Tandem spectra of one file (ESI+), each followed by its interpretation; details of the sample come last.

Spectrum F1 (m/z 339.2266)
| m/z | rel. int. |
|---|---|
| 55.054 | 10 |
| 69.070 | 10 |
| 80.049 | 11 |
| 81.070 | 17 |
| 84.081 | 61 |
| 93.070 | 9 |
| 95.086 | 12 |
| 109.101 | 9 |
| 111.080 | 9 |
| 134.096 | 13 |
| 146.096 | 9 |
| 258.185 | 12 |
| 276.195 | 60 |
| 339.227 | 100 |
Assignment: Ion C18H31N2O4+; neutral C18H30N2O4, RDBE 5; structure open. Observed at 4.9 min.
Assigned peaks: 55.054 C4H7+ | 69.070 C5H9+ | 80.049 C5H6N+ | 81.070 C6H9+ | 84.081 C5H10N+ | 93.070 C7H9+ | 95.086 C7H11+ | 109.101 C8H13+ | 111.080 C7H11O+ | 134.096 C9H12N+ | 146.096 C10H12N+ (loss of C8H19NO4) | 258.185 C17H24NO+ (loss of CH7NO3) | 276.195 C17H26NO2+ (loss of CH5NO2) | 339.227 precursor

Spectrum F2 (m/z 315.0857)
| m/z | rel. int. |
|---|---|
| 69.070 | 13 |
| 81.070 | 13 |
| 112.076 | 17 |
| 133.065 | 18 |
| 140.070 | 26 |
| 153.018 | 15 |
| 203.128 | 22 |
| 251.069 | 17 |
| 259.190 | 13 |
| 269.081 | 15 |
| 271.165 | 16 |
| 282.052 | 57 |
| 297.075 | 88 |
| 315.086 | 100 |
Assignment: Ion formula C17H15O6+; adduct and structure open. Observed at 4.7 min.
Assigned peaks: 69.070 C5H9+ | 81.070 C6H9+ | 133.065 C9H9O+ (loss of C8H6O5) | 153.018 C7H5O4+ (loss of C10H10O2) | 251.069 C16H11O3+ (loss of CH2O2 + H2O) | 269.081 C16H13O4+ (loss of CH2O2) | 282.052 C16H10O5+• | 297.075 C17H13O5+ (loss of H2O) | 315.086 precursor

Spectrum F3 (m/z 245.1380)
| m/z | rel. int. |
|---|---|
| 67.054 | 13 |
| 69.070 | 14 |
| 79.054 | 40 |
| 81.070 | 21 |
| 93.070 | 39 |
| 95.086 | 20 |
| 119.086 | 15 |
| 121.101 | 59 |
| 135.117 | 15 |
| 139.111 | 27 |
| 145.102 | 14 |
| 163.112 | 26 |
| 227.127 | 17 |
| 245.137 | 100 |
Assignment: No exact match. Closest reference: FA 12:2;O2 ([M+H]+ 229.1434), shifted by +15.9949 (+O). 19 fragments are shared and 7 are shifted. Ion C12H21O5+, neutral C12H20O5. The link is tentative. Observed at 4.6 min.
Assigned peaks: 67.054 C5H7+ (loss of C7H14O5) | 69.070 C5H9+ (loss of C7H12O5) | 79.054 C6H7+ (loss of C6H14O5) | 81.070 C6H9+ (loss of C6H12O5) | 93.070 C7H9+ (loss of C5H12O5) | 95.086 C7H11+ (loss of C5H10O5) | 119.086 C9H11+ (loss of C3H10O5) | 121.101 C9H13+ (loss of C3H8O5) | 139.111 C9H15O+ (loss of C3H6O4) | 163.112 C11H15O+ (loss of CH6O4) | 245.137 precursor

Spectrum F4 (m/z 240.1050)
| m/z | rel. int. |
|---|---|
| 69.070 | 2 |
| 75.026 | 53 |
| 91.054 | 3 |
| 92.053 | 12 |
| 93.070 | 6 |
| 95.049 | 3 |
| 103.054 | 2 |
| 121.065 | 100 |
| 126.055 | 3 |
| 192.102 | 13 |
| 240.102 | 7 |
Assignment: Ion formula C12H18NO2S+; adduct and structure open. Likely class: Phenols. Observed at 4.6 min.
Assigned peaks: 75.026 C3H7S+ (loss of C9H11NO2) | 92.053 C3H10NS+ (loss of C9H8O2) | 93.070 C7H9+ (loss of C5H9NO2S) | 121.065 C8H9O+ (loss of C4H9NOS) | 192.102 C11H14NO2+ (loss of CH4S) | 240.102 precursor

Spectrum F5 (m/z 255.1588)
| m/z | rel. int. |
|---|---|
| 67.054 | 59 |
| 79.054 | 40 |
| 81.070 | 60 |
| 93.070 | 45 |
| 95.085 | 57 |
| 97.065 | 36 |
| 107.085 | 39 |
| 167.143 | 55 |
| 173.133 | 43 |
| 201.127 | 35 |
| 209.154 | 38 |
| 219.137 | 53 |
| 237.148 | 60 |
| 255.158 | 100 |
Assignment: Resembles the [M+H-H2O]+ spectrum of FA 18:2;O3 (m/z 311.2217); the precursor differs by -C4H8. 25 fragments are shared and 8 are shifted. That gives C14H23O4+. The scaffold is a hypothesis. Observed at 4.4 min.
Assigned peaks: 67.054 C5H7+ (loss of C9H16O4) | 79.054 C6H7+ (loss of C8H16O4) | 81.070 C6H9+ (loss of C8H14O4) | 93.070 C7H9+ (loss of C7H14O4) | 95.085 C7H11+ (loss of C7H12O4) | 97.065 C6H9O+ (loss of C8H14O3) | 107.085 C8H11+ (loss of C6H12O4) | 173.133 C13H17+ (loss of CH6O4) | 201.127 C14H17O+ (loss of 3 H2O) | 219.137 C14H19O2+ (loss of 2 H2O) | 237.148 C14H21O3+ (loss of H2O) | 255.158 precursor

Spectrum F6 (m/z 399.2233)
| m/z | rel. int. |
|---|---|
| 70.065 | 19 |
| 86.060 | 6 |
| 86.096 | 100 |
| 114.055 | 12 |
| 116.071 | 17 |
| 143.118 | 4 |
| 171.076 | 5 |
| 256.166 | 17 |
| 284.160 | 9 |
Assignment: Likely formula C18H30N4O6 ([M+H]+, ion C18H31N4O6+). Likely class: Polypeptides. Observed at 4.2 min.
Assigned peaks: 70.065 C4H8N+ | 86.060 C4H8NO+ | 86.096 C5H12N+ | 114.055 C5H8NO2+ | 116.071 C5H10NO2+ | 171.076 C7H11N2O3+ | 256.166 C12H22N3O3+ (loss of C6H9NO3) | 284.160 C13H22N3O4+ (loss of C5H9NO2)

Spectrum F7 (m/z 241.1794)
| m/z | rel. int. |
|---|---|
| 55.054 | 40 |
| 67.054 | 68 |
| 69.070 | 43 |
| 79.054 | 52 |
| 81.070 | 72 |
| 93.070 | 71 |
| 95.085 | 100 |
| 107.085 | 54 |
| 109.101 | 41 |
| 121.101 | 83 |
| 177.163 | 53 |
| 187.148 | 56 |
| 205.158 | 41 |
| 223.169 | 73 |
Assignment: Ion formula C14H25O3+; adduct and structure open. Observed at 4.5 min.
Assigned peaks: 55.054 C4H7+ (loss of C10H18O3) | 67.054 C5H7+ (loss of C9H18O3) | 69.070 C5H9+ (loss of C9H16O3) | 79.054 C6H7+ (loss of C8H18O3) | 81.070 C6H9+ (loss of C8H16O3) | 93.070 C7H9+ (loss of C7H16O3) | 95.085 C7H11+ (loss of C7H14O3) | 107.085 C8H11+ (loss of C6H14O3) | 109.101 C8H13+ (loss of C6H12O3) | 121.101 C9H13+ (loss of C5H12O3) | 177.163 C13H21+ (loss of CH2O2 + H2O) | 187.148 C14H19+ (loss of 3 H2O) | 205.158 C14H21O+ (loss of 2 H2O) | 223.169 C14H23O2+ (loss of H2O)

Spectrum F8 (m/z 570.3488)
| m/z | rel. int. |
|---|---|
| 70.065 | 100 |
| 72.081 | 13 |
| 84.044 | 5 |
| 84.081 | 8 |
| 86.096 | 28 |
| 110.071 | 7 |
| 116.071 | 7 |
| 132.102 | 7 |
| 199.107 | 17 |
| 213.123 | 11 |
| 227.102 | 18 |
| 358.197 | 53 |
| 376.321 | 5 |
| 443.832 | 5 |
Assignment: Likely formula C27H47N5O8 ([M+H]+, ion C27H48N5O8+). Likely class: Polypeptides. Observed at 4.4 min.
Assigned peaks: 70.065 C4H8N+ | 72.081 C4H10N+ | 84.044 C4H6NO+ | 84.081 C5H10N+ | 86.096 C5H12N+ | 110.071 C5H8N3+ | 116.071 C5H10NO2+ | 132.102 C6H14NO2+ | 199.107 C9H15N2O3+ | 213.123 C10H17N2O3+ | 227.102 C10H15N2O4+ | 358.197 C16H28N3O6+ | 376.321 C24H42NO2+ (loss of C3H6N4O6)

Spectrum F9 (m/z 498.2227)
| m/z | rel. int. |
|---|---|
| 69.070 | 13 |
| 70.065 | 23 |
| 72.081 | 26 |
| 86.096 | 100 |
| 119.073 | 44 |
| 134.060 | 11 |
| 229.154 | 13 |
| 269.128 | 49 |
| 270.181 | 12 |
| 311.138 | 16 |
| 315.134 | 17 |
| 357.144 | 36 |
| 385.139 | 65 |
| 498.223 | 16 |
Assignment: Likely formula C26H31N3O7 ([M+H]+, ion C26H32N3O7+). Likely class: Carboxylic acids and derivatives. Observed at 4.5 min.
Assigned peaks: 69.070 C5H9+ | 70.065 C4H8N+ | 72.081 C4H10N+ | 86.096 C5H12N+ | 119.073 C8H9N+• | 134.060 C8H8NO+ | 229.154 C11H21N2O3+ | 269.128 C16H17N2O2+ | 270.181 C13H24N3O3+ | 311.138 C18H19N2O3+ (loss of C8H13NO4) | 315.134 C17H19N2O4+ (loss of C9H13NO3) | 357.144 C19H21N2O5+ (loss of C7H11NO2) | 385.139 C20H21N2O6+ (loss of C6H11NO) | 498.223 precursor
Possible structures for C26H31N3O7 [M+H]+ (probability): CC(=O)NC1Cc2ccc(O)c(c2)Oc2ccc(cc2)CC(C(=O)O)NC(=O)C(CC(C)C)NC1=O (in silico) (0.07) | CCC(C)C1NC(=O)C(NC(C)=O)Cc2ccc(O)c(c2)Oc2ccc(cc2)CC(C(=O)O)NC1=O (in silico) (0.03) | none of these (0.90)

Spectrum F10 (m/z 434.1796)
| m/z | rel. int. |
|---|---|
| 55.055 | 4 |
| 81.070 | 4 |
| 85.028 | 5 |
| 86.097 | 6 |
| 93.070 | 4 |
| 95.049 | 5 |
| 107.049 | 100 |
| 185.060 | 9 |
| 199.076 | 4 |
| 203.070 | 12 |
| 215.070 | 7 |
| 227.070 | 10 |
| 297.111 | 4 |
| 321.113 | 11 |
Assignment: Likely formula C22H24O8 ([M+NH4]+, ion C22H28NO8+). Observed at 4.7 min.
Assigned peaks: 81.070 C6H9+ | 85.028 C4H5O2+ | 93.070 C7H9+ | 95.049 C6H7O+ | 107.049 C7H7O+ | 185.060 C12H9O2+ | 203.070 C12H11O3+ | 215.070 C13H11O3+ | 227.070 C14H11O3+ | 297.111 C18H17O4+ (loss of C4H11NO4) | 321.113 C20H17O4+ (loss of C2H11NO4)

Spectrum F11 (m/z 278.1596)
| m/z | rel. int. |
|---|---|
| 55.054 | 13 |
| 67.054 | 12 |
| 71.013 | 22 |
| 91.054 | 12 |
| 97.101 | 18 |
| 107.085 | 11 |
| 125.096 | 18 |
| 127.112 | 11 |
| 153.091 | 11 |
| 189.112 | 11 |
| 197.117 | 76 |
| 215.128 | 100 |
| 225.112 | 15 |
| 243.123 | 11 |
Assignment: Likely formula C12H20O6 ([M+NH4]+, ion C12H24NO6+). Observed at 4.3 min.
Assigned peaks: 55.054 C4H7+ | 67.054 C5H7+ | 71.013 C3H3O2+ | 91.054 C7H7+ (loss of C5H17NO6) | 97.101 C7H13+ (loss of C5H11NO6) | 107.085 C8H11+ (loss of C4H13NO6) | 125.096 C8H13O+ (loss of C4H11NO5) | 127.112 C8H15O+ (loss of C4H9NO5) | 153.091 C9H13O2+ (loss of C3H11NO4) | 189.112 C9H17O4+ (loss of C3H7NO2) | 197.117 C11H17O3+ (loss of CH7NO3) | 215.128 C11H19O4+ (loss of CH5NO2) | 225.112 C12H17O4+ (loss of 2 H2O + NH3) | 243.123 C12H19O5+ (loss of H2O + NH3)
Possible structures for C12H20O6 [M+NH4]+ (probability): O=C(O)CCCCCCCC(=O)CC(O)C(=O)O (in silico) (0.13) | 8-[(2S,4S)-2,4-dihydroxy-3-oxooxolan-2-yl]octanoic acid, O=C(O)CCCCCCCC1(O)OCC(O)C1=O (0.09) | none of these (0.78)

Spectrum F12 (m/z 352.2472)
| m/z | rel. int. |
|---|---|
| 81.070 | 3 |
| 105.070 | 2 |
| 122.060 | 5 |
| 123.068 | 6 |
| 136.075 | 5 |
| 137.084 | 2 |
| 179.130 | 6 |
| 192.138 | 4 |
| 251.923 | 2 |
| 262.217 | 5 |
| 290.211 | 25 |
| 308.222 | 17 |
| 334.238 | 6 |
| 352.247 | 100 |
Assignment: Ion formula C20H34NO4+; adduct and structure open. Observed at 4.9 min.
Assigned peaks: 81.070 C6H9+ | 105.070 C8H9+ | 122.060 C7H8NO+ | 123.068 C7H9NO+• | 136.075 C8H10NO+ | 179.130 C11H17NO+• | 192.138 C12H18NO+ (loss of C8H16O3) | 262.217 C17H28NO+ (loss of C3H6O3) | 290.211 C18H28NO2+ (loss of C2H6O2) | 308.222 C18H30NO3+ (loss of C2H4O) | 334.238 C20H32NO3+ (loss of H2O) | 352.247 precursor

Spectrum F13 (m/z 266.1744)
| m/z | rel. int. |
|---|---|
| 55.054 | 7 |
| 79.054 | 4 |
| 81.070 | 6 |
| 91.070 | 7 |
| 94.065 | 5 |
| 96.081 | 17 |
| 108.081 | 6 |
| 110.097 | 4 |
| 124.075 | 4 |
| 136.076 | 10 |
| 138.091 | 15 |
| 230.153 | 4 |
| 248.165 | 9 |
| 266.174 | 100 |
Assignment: Ion formula C15H24NO3+; adduct and structure open. Observed at 4.5 min.
Assigned peaks: 55.054 C4H7+ | 79.054 C6H7+ (loss of C9H17NO3) | 81.070 C6H9+ (loss of C9H15NO3) | 94.065 C6H8N+ (loss of C9H16O3) | 96.081 C6H10N+ (loss of C9H14O3) | 108.081 C7H10N+ (loss of C8H14O3) | 110.097 C7H12N+ (loss of C8H12O3) | 124.075 C7H10NO+ (loss of C8H14O2) | 136.076 C8H10NO+ (loss of C7H14O2) | 138.091 C8H12NO+ (loss of C7H12O2) | 230.153 C15H20NO+ (loss of 2 H2O) | 248.165 C15H22NO2+ (loss of H2O) | 266.174 precursor

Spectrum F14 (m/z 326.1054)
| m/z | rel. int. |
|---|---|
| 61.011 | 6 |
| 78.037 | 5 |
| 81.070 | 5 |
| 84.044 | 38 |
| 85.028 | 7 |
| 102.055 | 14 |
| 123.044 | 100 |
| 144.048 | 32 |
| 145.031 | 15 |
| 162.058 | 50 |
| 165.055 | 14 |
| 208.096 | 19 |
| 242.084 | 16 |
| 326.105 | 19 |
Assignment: Formula only (level 4): ion C15H20NO5S+; adduct uncertain. Observed at 4.3 min.
Assigned peaks: 61.011 C2H5S+ | 78.037 C2H8NS+ | 81.070 C6H9+ | 84.044 C4H6NO+ | 85.028 C4H5O2+ | 102.055 C4H8NO2+ | 123.044 C7H7O2+ | 144.048 C6H10NOS+ (loss of C9H10O4) | 145.031 C6H9O2S+ (loss of C9H11NO3) | 162.058 C6H12NO2S+ (loss of C9H8O3) | 165.055 C9H9O3+ (loss of C6H11NO2S) | 208.096 C11H14NO3+ (loss of C4H6O2S) | 242.084 C11H16NO3S+ (loss of C4H4O2) | 326.105 precursor

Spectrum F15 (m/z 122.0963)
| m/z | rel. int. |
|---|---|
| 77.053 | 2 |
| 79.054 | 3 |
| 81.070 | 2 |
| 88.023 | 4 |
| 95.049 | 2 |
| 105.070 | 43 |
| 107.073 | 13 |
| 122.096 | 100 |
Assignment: Ion formula C8H12N+; adduct and structure open. Likely class: Benzene and substituted derivatives. Observed at 5.3 min.
Assigned peaks: 79.054 C6H7+ (loss of C2H5N) | 81.070 C6H9+ (loss of C2H3N) | 105.070 C8H9+ (loss of NH3) | 122.096 precursor

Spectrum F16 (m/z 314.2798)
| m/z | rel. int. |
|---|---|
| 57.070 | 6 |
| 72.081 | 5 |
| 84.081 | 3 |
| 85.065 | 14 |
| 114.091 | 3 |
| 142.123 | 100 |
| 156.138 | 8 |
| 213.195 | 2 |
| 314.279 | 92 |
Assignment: Likely formula C17H35N3O2 ([M+H]+, ion C17H36N3O2+). Observed at 4.3 min.
Assigned peaks: 57.070 C4H9+ | 72.081 C4H10N+ | 85.065 C5H9O+ | 142.123 C8H16NO+ (loss of C9H20N2O) | 156.138 C9H18NO+ (loss of C8H18N2O) | 314.279 precursor

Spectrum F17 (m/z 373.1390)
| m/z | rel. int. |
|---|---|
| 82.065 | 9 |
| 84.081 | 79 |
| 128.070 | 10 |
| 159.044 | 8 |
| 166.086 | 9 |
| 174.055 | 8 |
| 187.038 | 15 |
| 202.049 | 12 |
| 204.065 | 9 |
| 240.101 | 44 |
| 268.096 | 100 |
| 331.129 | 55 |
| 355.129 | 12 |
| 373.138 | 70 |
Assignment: Tentative composition C19H21N2O6+. Observed at 4.5 min.
Assigned peaks: 82.065 C5H8N+ | 84.081 C5H10N+ | 128.070 C6H10NO2+ | 159.044 C10H7O2+ | 166.086 C9H12NO2+ | 174.055 C10H8NO2+ (loss of C9H13NO4) | 187.038 C11H7O3+ (loss of C8H14N2O3) | 202.049 C11H8NO3+ (loss of C8H13NO3) | 204.065 C11H10NO3+ (loss of C8H11NO3) | 240.101 C15H14NO2+ (loss of C4H7NO4) | 268.096 C16H14NO3+ (loss of C3H7NO3) | 331.129 C17H19N2O5+ (loss of C2H2O) | 355.129 C19H19N2O5+ (loss of H2O) | 373.138 precursor

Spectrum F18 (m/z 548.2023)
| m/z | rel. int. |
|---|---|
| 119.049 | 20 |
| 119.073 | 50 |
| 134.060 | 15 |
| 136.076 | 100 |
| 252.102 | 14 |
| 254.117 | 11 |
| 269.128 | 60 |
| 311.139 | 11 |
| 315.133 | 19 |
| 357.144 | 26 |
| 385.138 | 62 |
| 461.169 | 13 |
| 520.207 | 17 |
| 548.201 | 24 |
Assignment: Likely formula C29H29N3O8 ([M+H]+, ion C29H30N3O8+). Likely class: Carboxylic acids and derivatives. Observed at 4.3 min.
Assigned peaks: 119.049 C8H7O+ | 119.073 C8H9N+• | 134.060 C8H8NO+ | 136.076 C8H10NO+ | 252.102 C16H14NO2+ | 254.117 C16H16NO2+ | 269.128 C16H17N2O2+ | 311.139 C18H19N2O3+ | 315.133 C17H19N2O4+ | 357.144 C19H21N2O5+ (loss of C10H9NO3) | 385.138 C20H21N2O6+ (loss of C9H9NO2) | 461.169 C26H25N2O6+ (loss of C3H5NO2) | 520.207 C28H30N3O7+ (loss of CO) | 548.201 precursor
Possible structures for C29H29N3O8 [M+H]+ (probability): CC(=O)NC1Cc2cccc(c2)Oc2cc(ccc2O)CC(C(=O)O)NC(=O)C(Cc2ccc(O)cc2)NC1=O (0.26) | CC(=O)NC1Cc2ccc(cc2)Oc2cc(ccc2O)CC(C(=O)O)N=C(O)C(Cc2ccc(O)cc2)N=C1O (0.19) | CC(=O)NC1Cc2ccc(O)c(c2)Oc2ccc(cc2)CC(C(=O)O)NC(=O)C(Cc2ccc(O)cc2)NC1=O (in silico) (0.03) | none of these (0.52)

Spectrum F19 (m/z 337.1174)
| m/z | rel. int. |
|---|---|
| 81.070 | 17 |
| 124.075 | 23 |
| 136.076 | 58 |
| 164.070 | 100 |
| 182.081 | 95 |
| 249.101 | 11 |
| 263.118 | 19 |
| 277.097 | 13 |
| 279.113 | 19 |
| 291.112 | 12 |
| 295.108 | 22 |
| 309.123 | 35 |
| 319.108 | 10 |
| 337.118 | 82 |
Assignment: Tentative composition C19H17N2O4+. Possibly formed in the source. Observed at 4.6 min.
Assigned peaks: 81.070 C6H9+ | 124.075 C7H10NO+ | 136.076 C8H10NO+ | 164.070 C9H10NO2+ (loss of C10H7NO2) | 182.081 C9H12NO3+ (loss of C10H5NO) | 249.101 C16H13N2O+ (loss of C3H4O3) | 263.118 C17H15N2O+ (loss of C2H2O3) | 277.097 C17H13N2O2+ (loss of C2H4O2) | 279.113 C17H15N2O2+ (loss of C2H2O2) | 291.112 C18H15N2O2+ (loss of CH2O2) | 295.108 C17H15N2O3+ (loss of C2H2O) | 309.123 C18H17N2O3+ (loss of CO) | 319.108 C19H15N2O3+ (loss of H2O) | 337.118 precursor

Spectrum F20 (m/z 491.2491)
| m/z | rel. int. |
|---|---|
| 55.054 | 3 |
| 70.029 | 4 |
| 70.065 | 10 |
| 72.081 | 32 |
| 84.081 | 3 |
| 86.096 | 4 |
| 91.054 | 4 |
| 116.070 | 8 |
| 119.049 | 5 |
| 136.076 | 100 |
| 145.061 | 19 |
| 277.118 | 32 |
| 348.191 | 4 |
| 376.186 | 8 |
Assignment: Likely formula C24H34N4O7 ([M+H]+, ion C24H35N4O7+). Observed at 4.2 min.
Assigned peaks: 70.065 C4H8N+ | 72.081 C4H10N+ | 116.070 C5H10NO2+ | 119.049 C8H7O+ | 136.076 C8H10NO+ | 145.061 C5H9N2O3+ | 277.118 C14H17N2O4+ | 376.186 C19H26N3O5+ (loss of C5H9NO2)
Possible structures for C24H34N4O7 [M+H]+ (probability): CC(=O)NC(C)C(=O)NC(Cc1ccc(O)cc1)C(=O)NC(C(=O)N1CCCC1C(=O)O)C(C)C (in silico) (0.22) | none of these (0.78)

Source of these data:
Organism: Mus musculus
MS platform: Q Exactive
Study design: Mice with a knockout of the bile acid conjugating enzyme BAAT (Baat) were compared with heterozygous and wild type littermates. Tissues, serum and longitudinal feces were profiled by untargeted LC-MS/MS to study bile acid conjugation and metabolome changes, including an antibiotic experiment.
Run details: material: cecum; extract: 70% methanol
Title: BAAT knockout mouse metabolome
Tags: Mouse, bile acid, BAAT
